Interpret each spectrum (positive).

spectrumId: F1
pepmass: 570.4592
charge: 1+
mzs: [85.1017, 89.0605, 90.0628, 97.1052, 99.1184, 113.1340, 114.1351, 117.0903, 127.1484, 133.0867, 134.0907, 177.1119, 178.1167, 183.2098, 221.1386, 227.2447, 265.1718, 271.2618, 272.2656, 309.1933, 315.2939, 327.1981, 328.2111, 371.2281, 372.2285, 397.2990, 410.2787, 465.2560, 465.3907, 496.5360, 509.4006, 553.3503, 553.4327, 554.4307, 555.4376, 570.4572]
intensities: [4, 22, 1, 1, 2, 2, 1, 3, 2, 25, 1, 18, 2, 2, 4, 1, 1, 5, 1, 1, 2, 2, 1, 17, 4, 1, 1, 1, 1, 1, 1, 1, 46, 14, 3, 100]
label: ["C6H13+", "C4H9O2+", null, null, null, null, null, null, "C9H19+", "C6H13O3+", null, "C8H17O4+", null, null, "C10H21O5+", null, null, null, null, null, null, null, null, "C16H35O9+", null, null, null, null, null, null, null, null, "C29H61O9+ loss of NH3", "C28H60NO9+ loss of CH4", null, "C29H64NO9+ (precursor)"]
Interpretation: Ion formula C29H64NO9+; adduct and structure open. Likely class: Organooxygen compounds. tR 6.8 min.

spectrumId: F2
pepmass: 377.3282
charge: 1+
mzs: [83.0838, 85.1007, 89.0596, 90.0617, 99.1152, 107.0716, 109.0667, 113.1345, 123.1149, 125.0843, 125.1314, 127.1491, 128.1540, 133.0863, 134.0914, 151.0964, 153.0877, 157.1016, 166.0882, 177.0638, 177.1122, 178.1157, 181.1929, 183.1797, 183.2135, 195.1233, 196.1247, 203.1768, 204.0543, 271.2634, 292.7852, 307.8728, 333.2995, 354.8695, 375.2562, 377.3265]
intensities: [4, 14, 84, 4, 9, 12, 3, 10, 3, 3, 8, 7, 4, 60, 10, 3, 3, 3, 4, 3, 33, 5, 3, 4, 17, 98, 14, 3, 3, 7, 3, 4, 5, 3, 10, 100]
label: [null, "C6H13+", null, null, null, "C4H11O3+", null, null, null, null, null, "C9H19+", null, null, null, null, null, null, null, null, null, null, null, null, null, "C8H19O5+", null, null, null, "C17H35O2+", null, null, null, null, null, "C21H45O5+ (precursor)"]
Interpretation: Ion C21H45O5+, likely [M+H]+ of C21H44O5; structure open. Likely class: Organooxygen compounds. tR 6.9 min.
Ranked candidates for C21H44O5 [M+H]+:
- 2-[2-[2-(2-tridecoxyethoxy)ethoxy]ethoxy]ethanol, CCCCCCCCCCCCCOCCOCCOCCOCCO: 43%
- 2-[2-[2-[2-(11-methyldodecoxy)ethoxy]ethoxy]ethoxy]ethanol, CC(C)CCCCCCCCCCOCCOCCOCCOCCO: 5%
- none of these: 52%

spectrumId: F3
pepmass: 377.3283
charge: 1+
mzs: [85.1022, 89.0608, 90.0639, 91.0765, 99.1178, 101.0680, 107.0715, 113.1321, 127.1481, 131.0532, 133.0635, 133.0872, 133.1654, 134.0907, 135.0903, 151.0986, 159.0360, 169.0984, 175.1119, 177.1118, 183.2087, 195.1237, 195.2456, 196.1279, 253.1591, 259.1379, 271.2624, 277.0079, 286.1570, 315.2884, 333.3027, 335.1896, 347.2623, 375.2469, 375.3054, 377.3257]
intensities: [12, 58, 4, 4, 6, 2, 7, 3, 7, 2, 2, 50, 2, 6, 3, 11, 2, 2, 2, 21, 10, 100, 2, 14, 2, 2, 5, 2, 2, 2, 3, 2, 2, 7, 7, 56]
label: ["C6H13+", null, null, "C4H11O2+", "C7H15+", null, "C4H11O3+", null, "C9H19+", null, null, null, null, null, null, null, null, null, null, null, null, "C8H19O5+", null, null, null, null, null, null, null, null, null, null, null, null, null, "C21H45O5+ (precursor)"]
Interpretation: Ion C21H45O5+, likely [M+H]+ of C21H44O5; structure open. Likely class: Organooxygen compounds. tR 6.9 min.
Ranked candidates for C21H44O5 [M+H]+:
- 2-[2-[2-(2-tridecoxyethoxy)ethoxy]ethoxy]ethanol, CCCCCCCCCCCCCOCCOCCOCCOCCO: 43%
- 2-[2-[2-[2-(11-methyldodecoxy)ethoxy]ethoxy]ethoxy]ethanol, CC(C)CCCCCCCCCCOCCOCCOCCOCCO: 5%
- none of these: 52%

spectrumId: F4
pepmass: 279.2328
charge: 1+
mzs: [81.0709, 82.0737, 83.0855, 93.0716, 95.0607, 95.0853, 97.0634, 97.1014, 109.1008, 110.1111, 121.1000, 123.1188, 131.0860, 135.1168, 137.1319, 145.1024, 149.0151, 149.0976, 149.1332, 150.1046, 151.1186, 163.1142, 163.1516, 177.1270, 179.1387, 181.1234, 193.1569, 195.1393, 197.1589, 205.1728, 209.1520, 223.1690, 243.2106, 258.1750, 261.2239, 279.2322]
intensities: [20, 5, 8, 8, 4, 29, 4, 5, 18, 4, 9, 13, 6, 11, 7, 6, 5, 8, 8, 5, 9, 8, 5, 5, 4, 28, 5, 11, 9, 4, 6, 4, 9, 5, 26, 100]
label: ["C6H9+", null, "C6H11+", null, null, "C7H11+", null, "C7H13+", "C8H13+", null, null, null, "C10H11+", "C10H15+", null, "C11H13+", null, "C10H13O+", "C11H17+", "C10H14O+•", null, null, null, null, null, "C11H17O2+ loss of C7H14", null, "C12H19O2+ loss of C6H12", null, null, null, "C14H23O2+ loss of C4H8", "C18H27+ loss of 2 H2O", null, "C18H29O+ loss of H2O", "C18H31O2+ (precursor)"]
Interpretation: Ion formula C18H31O2+; adduct and structure open. tR 6.9 min.

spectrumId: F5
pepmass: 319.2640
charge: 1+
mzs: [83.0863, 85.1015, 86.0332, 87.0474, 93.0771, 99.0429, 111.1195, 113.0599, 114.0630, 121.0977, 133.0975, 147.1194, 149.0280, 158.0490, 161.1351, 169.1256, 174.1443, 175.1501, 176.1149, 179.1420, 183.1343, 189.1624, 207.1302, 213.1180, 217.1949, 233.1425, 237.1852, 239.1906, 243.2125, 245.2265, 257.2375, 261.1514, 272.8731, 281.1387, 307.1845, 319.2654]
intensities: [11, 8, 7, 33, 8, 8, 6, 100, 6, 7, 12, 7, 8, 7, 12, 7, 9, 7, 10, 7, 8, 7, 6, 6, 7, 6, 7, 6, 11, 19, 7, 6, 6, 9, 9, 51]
label: ["C6H11+", "C6H13+", null, null, null, null, null, "C6H9O2+", null, null, null, null, null, null, null, null, null, null, null, null, null, null, null, null, "C16H25+", null, "C15H25O2+ loss of C6H10", null, "C18H27+ loss of C3H8O2", "C18H29+ loss of C3H6O2", null, null, null, null, null, "C21H35O2+ (precursor)"]
Interpretation: Ion formula C21H35O2+; adduct and structure open. tR 7.1 min.
Ranked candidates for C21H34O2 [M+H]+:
- 3alpha-hydroxy-5alpha-pregnan-20-one, CC(=O)C1CCC2C3CCC4CC(O)CCC4(C)C3CCC12C: 33%
- C=CCC(=CCCC(=CC(=O)OCC)C(C)C)CCC=C(C)C: 4%
- none of these: 63%

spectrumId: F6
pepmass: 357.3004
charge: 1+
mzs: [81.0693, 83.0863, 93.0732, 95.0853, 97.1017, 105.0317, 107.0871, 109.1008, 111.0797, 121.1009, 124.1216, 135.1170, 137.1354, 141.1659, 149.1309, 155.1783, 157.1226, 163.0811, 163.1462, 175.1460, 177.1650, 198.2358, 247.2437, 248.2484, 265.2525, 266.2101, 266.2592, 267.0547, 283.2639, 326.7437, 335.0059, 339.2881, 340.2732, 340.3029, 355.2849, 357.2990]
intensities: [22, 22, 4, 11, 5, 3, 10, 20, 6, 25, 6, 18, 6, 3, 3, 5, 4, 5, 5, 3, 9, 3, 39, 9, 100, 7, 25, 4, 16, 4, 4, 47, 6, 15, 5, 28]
label: ["C6H9+", "C6H11+", null, "C7H11+", "C7H13+", null, null, "C8H13+", null, "C9H13+", null, "C10H15+", null, null, null, null, null, null, null, null, "C13H21+", null, "C18H31+", null, "C18H33O+ loss of C3H8O3", null, null, null, "C18H35O2+ loss of C3H6O2", null, null, null, null, null, null, "C21H41O4+ (precursor)"]
Interpretation: Ion C21H41O4+, likely [M+H]+ of C21H40O4; structure open. Likely class: Glycerolipids. tR 7.2 min.

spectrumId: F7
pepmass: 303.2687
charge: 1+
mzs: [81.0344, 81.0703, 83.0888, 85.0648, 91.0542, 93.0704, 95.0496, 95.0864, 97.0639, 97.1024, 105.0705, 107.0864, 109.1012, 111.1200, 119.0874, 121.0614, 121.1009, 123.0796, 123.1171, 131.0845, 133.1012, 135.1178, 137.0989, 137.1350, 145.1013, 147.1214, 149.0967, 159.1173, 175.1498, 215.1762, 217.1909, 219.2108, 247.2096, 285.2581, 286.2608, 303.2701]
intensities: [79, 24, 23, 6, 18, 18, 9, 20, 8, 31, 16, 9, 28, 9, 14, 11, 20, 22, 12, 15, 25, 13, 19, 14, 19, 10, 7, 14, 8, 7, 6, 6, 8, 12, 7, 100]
label: ["C5H5O+", "C6H9+", null, "C5H9O+", "C7H7+", "C7H9+", "C6H7O+", "C7H11+", null, "C7H13+", "C8H9+", "C8H11+", "C8H13+", null, null, null, "C9H13+", null, "C9H15+", null, "C10H13+", "C10H15+", null, null, "C11H13+", null, "C10H13O+", "C12H15+", "C13H19+", null, null, "C16H27+ loss of C5H8O", null, "C21H33+ loss of H2O", null, "C21H35O+ (precursor)"]
Interpretation: Ion formula C21H35O+; adduct and structure open. tR 7.3 min.
Ranked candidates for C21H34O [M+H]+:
- 2-[(8Z,11Z)-heptadeca-8,11-dienyl]furan, CCCCCC=CCC=CCCCCCCCc1ccco1: 11%
- none of these: 89%

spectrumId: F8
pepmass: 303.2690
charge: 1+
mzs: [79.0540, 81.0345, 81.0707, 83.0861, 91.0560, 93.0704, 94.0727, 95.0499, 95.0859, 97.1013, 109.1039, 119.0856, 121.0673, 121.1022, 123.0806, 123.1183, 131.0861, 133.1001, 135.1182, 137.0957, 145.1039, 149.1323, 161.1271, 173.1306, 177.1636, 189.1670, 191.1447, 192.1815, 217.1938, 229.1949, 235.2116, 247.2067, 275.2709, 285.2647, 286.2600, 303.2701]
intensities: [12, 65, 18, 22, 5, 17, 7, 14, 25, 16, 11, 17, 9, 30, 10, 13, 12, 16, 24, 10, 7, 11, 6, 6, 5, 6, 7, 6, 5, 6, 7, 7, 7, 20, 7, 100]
label: ["C6H7+", "C5H5O+", "C6H9+", "C6H11+", null, "C7H9+", null, "C6H7O+", "C7H11+", "C7H13+", null, "C9H11+", null, "C9H13+", "C8H11O+", "C9H15+", "C10H11+", null, "C10H15+", null, null, "C11H17+", null, null, "C13H21+", null, "C13H19O+", null, null, "C17H25+ loss of C4H10O", null, "C17H27O+ loss of C4H8", null, null, null, "C21H35O+ (precursor)"]
Interpretation: Ion formula C21H35O+; adduct and structure open. tR 7.3 min.
Ranked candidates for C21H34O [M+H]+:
- 2-[(8Z,11Z)-heptadeca-8,11-dienyl]furan, CCCCCC=CCC=CCCCCCCCc1ccco1: 11%
- none of these: 89%

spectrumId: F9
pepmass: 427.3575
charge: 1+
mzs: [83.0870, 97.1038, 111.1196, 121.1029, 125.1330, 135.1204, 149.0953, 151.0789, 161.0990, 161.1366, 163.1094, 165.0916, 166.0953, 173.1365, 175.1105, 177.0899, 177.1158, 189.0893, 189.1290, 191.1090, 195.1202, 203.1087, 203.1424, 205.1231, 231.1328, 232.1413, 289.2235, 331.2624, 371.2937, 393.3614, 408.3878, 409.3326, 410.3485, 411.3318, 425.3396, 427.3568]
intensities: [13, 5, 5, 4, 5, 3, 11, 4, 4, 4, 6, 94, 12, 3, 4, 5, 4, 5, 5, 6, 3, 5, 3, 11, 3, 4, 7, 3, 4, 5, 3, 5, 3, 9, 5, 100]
label: [null, null, null, null, "C9H17+", null, null, null, null, null, null, "C10H13O2+", null, null, null, null, null, null, "C13H17O+", null, null, "C13H15O2+", null, "C13H17O2+", null, null, null, null, null, null, null, null, null, null, null, "C29H47O2+ (precursor)"]
Interpretation: Ion C29H47O2+, likely [M+H]+ of C29H46O2; structure open. Likely class: Prenol lipids. tR 7.4 min.
Ranked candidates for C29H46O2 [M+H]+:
- CC(C)=CCCC(C)=CCCC(C)CCCC1(C)CCc2c(C)c(O)c(C)c(C)c2O1: 31%
- C=CC(C(C)CCC=C(C)CCCC(C)C)C1(C)CCc2c(C)c(O)c(C)c(C)c2O1: 11%
- Cc1c(C)c2c(c(C)c1O)CCC(C)(CCCC(C)CC=CC(C)C=CCC(C)C)O2: 8%
- none of these: 50%

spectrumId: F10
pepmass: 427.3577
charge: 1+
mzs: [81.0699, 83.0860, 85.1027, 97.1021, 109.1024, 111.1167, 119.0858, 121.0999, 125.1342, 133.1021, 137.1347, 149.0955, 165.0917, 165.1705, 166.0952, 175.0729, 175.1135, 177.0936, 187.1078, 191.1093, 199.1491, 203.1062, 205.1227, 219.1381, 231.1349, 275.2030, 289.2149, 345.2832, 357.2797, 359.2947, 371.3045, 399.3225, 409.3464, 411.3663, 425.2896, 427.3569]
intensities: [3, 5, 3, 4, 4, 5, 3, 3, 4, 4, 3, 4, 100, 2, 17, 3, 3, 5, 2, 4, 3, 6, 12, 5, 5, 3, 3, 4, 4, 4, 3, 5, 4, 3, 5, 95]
label: [null, "C6H11+", null, "C7H13+", null, "C8H15+", null, null, null, null, null, null, "C10H13O2+", null, null, null, null, null, null, null, null, null, "C13H17O2+", "C14H19O2+", null, null, null, null, "C24H37O2+ loss of C5H10", null, null, null, null, null, null, "C29H47O2+ (precursor)"]
Interpretation: Ion formula C29H47O2+; adduct and structure open. Likely class: Prenol lipids. tR 7.4 min.
Ranked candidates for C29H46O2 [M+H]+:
- CC(C)=CCCC(C)=CCCC(C)CCCC1(C)CCc2c(C)c(O)c(C)c(C)c2O1: 48%
- none of these: 52%

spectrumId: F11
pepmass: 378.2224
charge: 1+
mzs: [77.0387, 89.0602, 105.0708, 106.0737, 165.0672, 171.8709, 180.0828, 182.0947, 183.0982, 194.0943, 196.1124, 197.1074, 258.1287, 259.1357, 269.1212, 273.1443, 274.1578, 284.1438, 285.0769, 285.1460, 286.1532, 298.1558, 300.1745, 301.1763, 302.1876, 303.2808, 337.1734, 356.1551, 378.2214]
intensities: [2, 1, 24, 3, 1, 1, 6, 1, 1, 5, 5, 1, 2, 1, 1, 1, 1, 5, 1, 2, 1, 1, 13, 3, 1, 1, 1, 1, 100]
label: ["C6H5+", null, "C8H9+", null, null, null, null, null, null, null, "C14H14N+", null, "C19H16N+", null, null, null, null, "C21H18N+ loss of C7H10", null, null, null, null, "C22H22N+ loss of C6H6", null, null, null, null, null, "C28H28N+ (precursor)"]
Interpretation: Ion C28H28N+, likely [M+H]+ of C28H27N; structure open. Likely class: Benzene and substituted derivatives. tR 7.5 min.
Ranked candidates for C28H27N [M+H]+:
- 4-(1-phenylethyl)-N-[4-(1-phenylethyl)phenyl]aniline, CC(c1ccccc1)c1ccc(Nc2ccc(C(C)c3ccccc3)cc2)cc1: 30%
- 2-(1-phenylethyl)-N-[2-(1-phenylethyl)phenyl]aniline, CC(c1ccccc1)c1ccccc1Nc1ccccc1C(C)c1ccccc1: 11%
- 3-(1-phenylethyl)-N-[3-(1-phenylethyl)phenyl]aniline, CC(c1ccccc1)c1cccc(Nc2cccc(C(C)c3ccccc3)c2)c1: 6%
- none of these: 53%

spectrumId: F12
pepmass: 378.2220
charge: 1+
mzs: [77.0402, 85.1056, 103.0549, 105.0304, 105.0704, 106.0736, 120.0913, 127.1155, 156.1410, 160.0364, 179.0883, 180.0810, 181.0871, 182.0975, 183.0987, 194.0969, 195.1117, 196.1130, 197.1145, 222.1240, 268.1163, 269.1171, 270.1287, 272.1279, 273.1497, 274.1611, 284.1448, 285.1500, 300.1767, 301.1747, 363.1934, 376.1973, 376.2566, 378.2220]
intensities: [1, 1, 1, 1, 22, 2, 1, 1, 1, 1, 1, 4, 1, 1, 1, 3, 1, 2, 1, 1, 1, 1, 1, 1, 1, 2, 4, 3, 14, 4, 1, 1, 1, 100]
label: [null, null, null, null, "C8H9+", null, null, null, null, null, null, "C13H10N+", null, "C13H12N+", null, "C14H12N+", null, "C14H14N+", null, null, null, null, "C20H16N+", null, null, "C20H20N+", "C21H18N+ loss of C7H10", null, "C22H22N+ loss of C6H6", null, null, null, null, "C28H28N+ (precursor)"]
Interpretation: Ion C28H28N+, likely [M+H]+ of C28H27N; structure open. Likely class: Benzene and substituted derivatives. tR 7.5 min.
Ranked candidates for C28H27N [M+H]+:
- 4-(1-phenylethyl)-N-[4-(1-phenylethyl)phenyl]aniline, CC(c1ccccc1)c1ccc(Nc2ccc(C(C)c3ccccc3)cc2)cc1: 30%
- 2-(1-phenylethyl)-N-[2-(1-phenylethyl)phenyl]aniline, CC(c1ccccc1)c1ccccc1Nc1ccccc1C(C)c1ccccc1: 11%
- 3-(1-phenylethyl)-N-[3-(1-phenylethyl)phenyl]aniline, CC(c1ccccc1)c1cccc(Nc2cccc(C(C)c3ccccc3)c2)c1: 6%
- none of these: 53%

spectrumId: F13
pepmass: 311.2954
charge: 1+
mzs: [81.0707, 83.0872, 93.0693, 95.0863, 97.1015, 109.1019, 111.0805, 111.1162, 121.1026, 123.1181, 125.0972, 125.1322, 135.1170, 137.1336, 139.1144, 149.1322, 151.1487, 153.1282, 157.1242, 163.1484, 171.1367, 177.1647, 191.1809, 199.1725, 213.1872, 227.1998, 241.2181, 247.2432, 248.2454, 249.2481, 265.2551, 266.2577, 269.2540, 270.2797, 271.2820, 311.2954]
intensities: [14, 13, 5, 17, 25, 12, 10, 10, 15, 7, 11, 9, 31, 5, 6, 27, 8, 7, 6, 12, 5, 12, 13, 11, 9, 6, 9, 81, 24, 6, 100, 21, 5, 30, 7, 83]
label: ["C6H9+", null, "C7H9+", "C7H11+", "C7H13+", "C8H13+", "C7H11O+", null, "C9H13+", "C9H15+", "C8H13O+", "C9H17+", "C10H15+", "C10H17+", null, "C11H17+", "C11H19+", "C10H17O+", null, "C12H19+", null, null, null, null, null, null, "C15H29O2+ loss of C5H10", "C18H31+ loss of C2H8O2", null, null, "C18H33O+ loss of C2H6O", null, null, null, null, "C20H39O2+ (precursor)"]
Interpretation: Ion C20H39O2+, likely [M+H]+ of C20H38O2; structure open. Likely class: Fatty Acyls. tR 7.6 min.

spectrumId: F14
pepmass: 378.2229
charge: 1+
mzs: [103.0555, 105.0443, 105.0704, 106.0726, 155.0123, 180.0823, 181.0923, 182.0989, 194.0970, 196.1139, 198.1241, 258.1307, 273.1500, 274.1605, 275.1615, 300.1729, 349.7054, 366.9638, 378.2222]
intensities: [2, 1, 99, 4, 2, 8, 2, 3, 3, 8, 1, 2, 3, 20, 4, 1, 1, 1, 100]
label: [null, null, "C8H9+", null, null, "C13H10N+", null, null, null, "C14H14N+", null, null, null, "C20H20N+", null, null, null, null, "C28H28N+ (precursor)"]
Interpretation: Ion C28H28N+, likely [M+H]+ of C28H27N; structure open. Likely class: Benzene and substituted derivatives. tR 7.6 min.
Ranked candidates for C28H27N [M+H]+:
- 4-(1-phenylethyl)-N-[4-(1-phenylethyl)phenyl]aniline, CC(c1ccccc1)c1ccc(Nc2ccc(C(C)c3ccccc3)cc2)cc1: 30%
- 2-(1-phenylethyl)-N-[2-(1-phenylethyl)phenyl]aniline, CC(c1ccccc1)c1ccccc1Nc1ccccc1C(C)c1ccccc1: 11%
- 3-(1-phenylethyl)-N-[3-(1-phenylethyl)phenyl]aniline, CC(c1ccccc1)c1cccc(Nc2cccc(C(C)c3ccccc3)c2)c1: 6%
- none of these: 53%

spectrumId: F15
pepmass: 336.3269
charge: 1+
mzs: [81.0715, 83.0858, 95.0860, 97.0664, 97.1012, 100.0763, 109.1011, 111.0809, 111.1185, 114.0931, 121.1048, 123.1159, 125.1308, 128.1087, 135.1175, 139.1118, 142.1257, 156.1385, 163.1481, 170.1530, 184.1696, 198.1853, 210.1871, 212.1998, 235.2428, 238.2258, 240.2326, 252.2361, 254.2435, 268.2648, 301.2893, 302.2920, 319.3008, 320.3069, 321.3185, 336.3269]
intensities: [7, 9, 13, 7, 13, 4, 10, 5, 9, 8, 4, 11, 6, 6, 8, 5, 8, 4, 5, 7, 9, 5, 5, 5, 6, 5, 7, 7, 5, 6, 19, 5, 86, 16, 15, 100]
label: [null, "C6H11+", "C7H11+", null, "C7H13+", "C5H10NO+", "C8H13+", "C7H11O+", null, null, null, null, null, null, "C10H15+", "C9H15O+", null, "C9H18NO+", "C12H19+", null, "C11H22NO+", "C12H24NO+", "C13H24NO+", null, "C17H31+", null, "C15H30NO+ loss of C7H12", null, null, "C17H34NO+ loss of C5H8", "C22H37+ loss of H2O + NH3", null, "C22H39O+ loss of NH3", null, null, "C22H42NO+ (precursor)"]
Interpretation: Ion formula C22H42NO+; adduct and structure open. tR 7.9 min.

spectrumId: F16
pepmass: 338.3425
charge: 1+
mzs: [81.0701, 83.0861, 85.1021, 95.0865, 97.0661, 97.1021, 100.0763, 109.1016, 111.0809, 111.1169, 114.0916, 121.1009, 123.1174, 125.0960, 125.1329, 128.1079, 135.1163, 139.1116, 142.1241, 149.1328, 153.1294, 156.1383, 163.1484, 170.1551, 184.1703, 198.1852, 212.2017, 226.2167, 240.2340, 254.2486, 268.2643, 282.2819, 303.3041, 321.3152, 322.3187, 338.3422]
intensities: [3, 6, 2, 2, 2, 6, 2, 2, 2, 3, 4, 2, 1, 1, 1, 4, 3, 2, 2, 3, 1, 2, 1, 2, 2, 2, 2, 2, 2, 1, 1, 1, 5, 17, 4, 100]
label: ["C6H9+", "C6H11+", "C6H13+", "C7H11+", "C6H9O+", "C7H13+", "C5H10NO+", "C8H13+", "C7H11O+", "C8H15+", "C6H12NO+", "C9H13+", "C9H15+", "C8H13O+", "C9H17+", "C7H14NO+", null, "C9H15O+", "C8H16NO+", "C11H17+", null, "C9H18NO+", "C12H19+", "C10H20NO+", "C11H22NO+", "C12H24NO+", "C13H26NO+", "C14H28NO+", "C15H30NO+ loss of C7H14", "C16H32NO+ loss of C6H12", "C17H34NO+ loss of C5H10", "C18H36NO+ loss of C4H8", null, "C22H41O+ loss of NH3", null, "C22H44NO+ (precursor)"]
Interpretation: Ion formula C22H44NO+; adduct and structure open. Likely class: Fatty Acyls. tR 8.3 min.

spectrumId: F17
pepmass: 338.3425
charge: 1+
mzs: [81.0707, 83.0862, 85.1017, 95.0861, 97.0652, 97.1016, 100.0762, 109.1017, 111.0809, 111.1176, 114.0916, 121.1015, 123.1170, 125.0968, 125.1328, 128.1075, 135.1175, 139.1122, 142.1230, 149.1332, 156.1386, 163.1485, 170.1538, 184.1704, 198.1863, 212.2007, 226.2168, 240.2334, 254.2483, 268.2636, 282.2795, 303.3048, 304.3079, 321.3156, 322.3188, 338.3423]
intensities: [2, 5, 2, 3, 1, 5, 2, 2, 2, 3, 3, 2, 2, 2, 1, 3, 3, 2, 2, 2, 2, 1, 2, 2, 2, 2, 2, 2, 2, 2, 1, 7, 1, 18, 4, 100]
label: ["C6H9+", "C6H11+", "C6H13+", "C7H11+", "C6H9O+", "C7H13+", "C5H10NO+", "C8H13+", "C7H11O+", "C8H15+", "C6H12NO+", "C9H13+", "C9H15+", "C8H13O+", "C9H17+", "C7H14NO+", "C10H15+", "C9H15O+", "C8H16NO+", "C11H17+", "C9H18NO+", "C12H19+", "C10H20NO+", "C11H22NO+", "C12H24NO+", "C13H26NO+", "C14H28NO+", "C15H30NO+ loss of C7H14", "C16H32NO+ loss of C6H12", "C17H34NO+ loss of C5H10", "C18H36NO+ loss of C4H8", "C22H39+ loss of H2O + NH3", null, "C22H41O+ loss of NH3", null, "C22H44NO+ (precursor)"]
Interpretation: Ion formula C22H44NO+; adduct and structure open. Likely class: Fatty Acyls. tR 8.3 min.

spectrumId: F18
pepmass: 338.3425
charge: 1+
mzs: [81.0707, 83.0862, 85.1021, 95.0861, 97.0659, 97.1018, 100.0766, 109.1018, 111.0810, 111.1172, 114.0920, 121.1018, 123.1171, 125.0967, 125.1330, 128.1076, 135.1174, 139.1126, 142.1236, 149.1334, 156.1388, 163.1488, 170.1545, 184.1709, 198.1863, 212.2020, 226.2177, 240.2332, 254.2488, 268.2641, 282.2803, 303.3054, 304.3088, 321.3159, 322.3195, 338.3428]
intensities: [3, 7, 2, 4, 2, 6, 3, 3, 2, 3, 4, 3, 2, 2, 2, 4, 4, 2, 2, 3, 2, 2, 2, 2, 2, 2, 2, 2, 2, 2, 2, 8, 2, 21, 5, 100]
label: ["C6H9+", "C6H11+", "C6H13+", "C7H11+", "C6H9O+", "C7H13+", "C5H10NO+", "C8H13+", "C7H11O+", "C8H15+", "C6H12NO+", "C9H13+", "C9H15+", "C8H13O+", "C9H17+", "C7H14NO+", "C10H15+", "C9H15O+", "C8H16NO+", "C11H17+", "C9H18NO+", "C12H19+", "C10H20NO+", "C11H22NO+", "C12H24NO+", "C13H26NO+", "C14H28NO+", "C15H30NO+ loss of C7H14", "C16H32NO+ loss of C6H12", "C17H34NO+ loss of C5H10", "C18H36NO+ loss of C4H8", "C22H39+ loss of H2O + NH3", null, "C22H41O+ loss of NH3", null, "C22H44NO+ (precursor)"]
Interpretation: Ion formula C22H44NO+; adduct and structure open. Likely class: Fatty Acyls. tR 8.4 min.

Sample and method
Mass spectrometer: maXis
Study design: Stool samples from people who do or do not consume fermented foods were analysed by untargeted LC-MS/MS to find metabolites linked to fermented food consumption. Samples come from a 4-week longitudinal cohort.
Sample metadata: run type: blank
Dataset: Danone fermentation study
Repository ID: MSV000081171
